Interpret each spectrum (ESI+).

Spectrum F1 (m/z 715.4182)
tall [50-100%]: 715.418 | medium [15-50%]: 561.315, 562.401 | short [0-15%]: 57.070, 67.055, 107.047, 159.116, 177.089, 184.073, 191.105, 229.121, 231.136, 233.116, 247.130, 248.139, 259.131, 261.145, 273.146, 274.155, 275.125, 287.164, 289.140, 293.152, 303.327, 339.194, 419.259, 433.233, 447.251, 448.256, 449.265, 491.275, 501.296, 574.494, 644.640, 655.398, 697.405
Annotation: Ion C42H60NaO8+, likely [M+Na]+ of C42H60O8; structure open. Confidence 0.96. Retention time: 585 s.
Structure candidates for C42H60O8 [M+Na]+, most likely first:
  CC(=O)OC1CC(C)(C)C(=C=CC(C)(O)C(O)C=CC(C)=CC=CC=C(C)C=CC=C(C)C(=O)CC23OC2(C)CC(O)CC3(C)C)C(C)(O)C1 (in silico), p=9%
  CC(=O)OC1CC(C)(C)C(=C=CC(C)=CC=CC(C)=CC=CC=C(C)C(O)C(O)C=C(C)C(=O)CC23OC2(C)CC(O)CC3(C)C)C(C)(O)C1 (in silico), p=4%
  not listed, p=87%
Annotated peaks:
  715.418 C42H60NaO8+ precursor
  655.398 C40H56NaO6+ loss of C2H4O2
  562.401 C35H55NaO4+•
  447.251 C27H36NaO4+
  419.259 C28H35O3+
  339.194 C20H28NaO3+
  293.152 C18H22NaO2+
  287.164 C18H23O3+
  274.155 C15H23NaO3+•
  259.131 C14H20NaO3+
  247.130 C13H20NaO3+
  233.116 C12H18NaO3+
  231.136 C13H20NaO2+
  229.121 C13H18NaO2+
  191.105 C10H16NaO2+
  184.073 C9H12O4+•
  177.089 C9H14NaO2+
  159.116 C12H15+
  107.047 C5H8NaO+
  67.055 C5H7+
  57.070 C4H9+

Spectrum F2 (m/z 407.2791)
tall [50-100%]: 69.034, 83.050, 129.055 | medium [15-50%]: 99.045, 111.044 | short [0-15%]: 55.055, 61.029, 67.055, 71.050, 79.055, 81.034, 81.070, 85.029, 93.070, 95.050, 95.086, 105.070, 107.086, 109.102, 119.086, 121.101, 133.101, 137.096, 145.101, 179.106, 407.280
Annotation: Ion formula C24H39O5+; adduct and structure open. Confidence 0.99. Retention time: 587 s.
Annotated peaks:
  407.280 C24H39O5+ precursor
  145.101 C11H13+
  137.096 C9H13O+
  133.101 C10H13+
  129.055 C6H9O3+
  121.101 C9H13+
  119.086 C9H11+
  111.044 C6H7O2+
  109.102 C8H13+
  107.086 C8H11+
  105.070 C8H9+
  99.045 C5H7O2+
  95.086 C7H11+
  95.050 C6H7O+
  93.070 C7H9+
  85.029 C4H5O2+
  83.050 C5H7O+
  81.070 C6H9+
  81.034 C5H5O+
  79.055 C6H7+
  71.050 C4H7O+
  69.034 C4H5O+
  67.055 C5H7+
  61.029 C2H5O2+
  55.055 C4H7+

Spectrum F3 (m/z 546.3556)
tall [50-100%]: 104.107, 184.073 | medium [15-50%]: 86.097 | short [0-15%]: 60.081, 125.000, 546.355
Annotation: Lipid: LPC 20:3 (C28H52NO7P, [M+H]+). Retention time: 587 s.
Annotated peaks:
  546.355 C28H53NO7P+ precursor
  184.073 C5H15NO4P+
  125.000 C2H6O4P+
  104.107 C5H14NO+
  86.097 C5H12N+
  60.081 C3H10N+

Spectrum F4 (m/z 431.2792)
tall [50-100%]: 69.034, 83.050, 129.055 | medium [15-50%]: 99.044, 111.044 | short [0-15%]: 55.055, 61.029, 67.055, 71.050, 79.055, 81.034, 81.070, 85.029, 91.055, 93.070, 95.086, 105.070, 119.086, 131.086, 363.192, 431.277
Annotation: Tentative composition C26H39O5+. Confidence 0.55. Retention time: 587 s.
Annotated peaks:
  431.277 C26H39O5+ precursor
  131.086 C10H11+
  129.055 C6H9O3+
  119.086 C9H11+
  111.044 C6H7O2+
  105.070 C8H9+
  99.044 C5H7O2+
  95.086 C7H11+
  93.070 C7H9+
  91.055 C7H7+
  85.029 C4H5O2+
  83.050 C5H7O+
  81.070 C6H9+
  81.034 C5H5O+
  79.055 C6H7+
  71.050 C4H7O+
  69.034 C4H5O+
  67.055 C5H7+
  61.029 C2H5O2+
  55.055 C4H7+

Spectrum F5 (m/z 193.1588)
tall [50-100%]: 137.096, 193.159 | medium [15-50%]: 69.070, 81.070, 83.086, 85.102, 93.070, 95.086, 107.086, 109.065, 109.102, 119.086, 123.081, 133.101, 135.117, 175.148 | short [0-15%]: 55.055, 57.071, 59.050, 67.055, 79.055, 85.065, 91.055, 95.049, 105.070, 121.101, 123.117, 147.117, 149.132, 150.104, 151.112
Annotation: Ion C13H21O+, likely [M+H]+ of C13H20O; structure open. Confidence 0.80. Retention time: 589 s.
Structure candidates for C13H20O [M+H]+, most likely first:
  beta-ionone, CC(=O)C=CC1=C(C)CCCC1(C)C, p=29%
  2-methyl-3-(2,6,6-trimethylcyclohex-2-en-1-yl)prop-2-enal, CC(C=O)=CC1C(C)=CCCC1(C)C, p=4%
  3a,6-dimethyl-6a-propan-2-yl-3,4-dihydro-1H-pentalen-2-one, CC1=CCC2(C)CC(=O)CC12C(C)C, p=4%
  CC(C)=C1CCC2(C)CC(=O)CC12C, p=3%
  not listed, p=60%
Annotated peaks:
  193.159 C13H21O+ precursor
  175.148 C13H19+ loss of H2O
  151.112 C10H15O+ loss of C3H6
  149.132 C11H17+ loss of C2H4O
  147.117 C11H15+ loss of C2H6O
  137.096 C9H13O+ loss of C4H8
  135.117 C10H15+ loss of C3H6O
  133.101 C10H13+ loss of C3H8O
  123.117 C9H15+ loss of C4H6O
  123.081 C8H11O+ loss of C5H10
  121.101 C9H13+ loss of C4H8O
  119.086 C9H11+ loss of C4H10O
  109.102 C8H13+ loss of C5H8O
  109.065 C7H9O+ loss of C6H12
  107.086 C8H11+ loss of C5H10O
  105.070 C8H9+ loss of C5H12O
  95.086 C7H11+ loss of C6H10O
  95.049 C6H7O+ loss of C7H14
  93.070 C7H9+
  91.055 C7H7+
  85.102 C6H13+
  85.065 C5H9O+
  83.086 C6H11+
  81.070 C6H9+
  79.055 C6H7+
  69.070 C5H9+
  67.055 C5H7+
  59.050 C3H7O+
  57.071 C4H9+
  55.055 C4H7+

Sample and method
Species: Saccharina latissima
Instrument: Q Exactive HF
Preparation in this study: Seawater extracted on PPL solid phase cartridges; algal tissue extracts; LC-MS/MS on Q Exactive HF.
Material: algal tissue extract
Setting: kelp forest site 1
Study: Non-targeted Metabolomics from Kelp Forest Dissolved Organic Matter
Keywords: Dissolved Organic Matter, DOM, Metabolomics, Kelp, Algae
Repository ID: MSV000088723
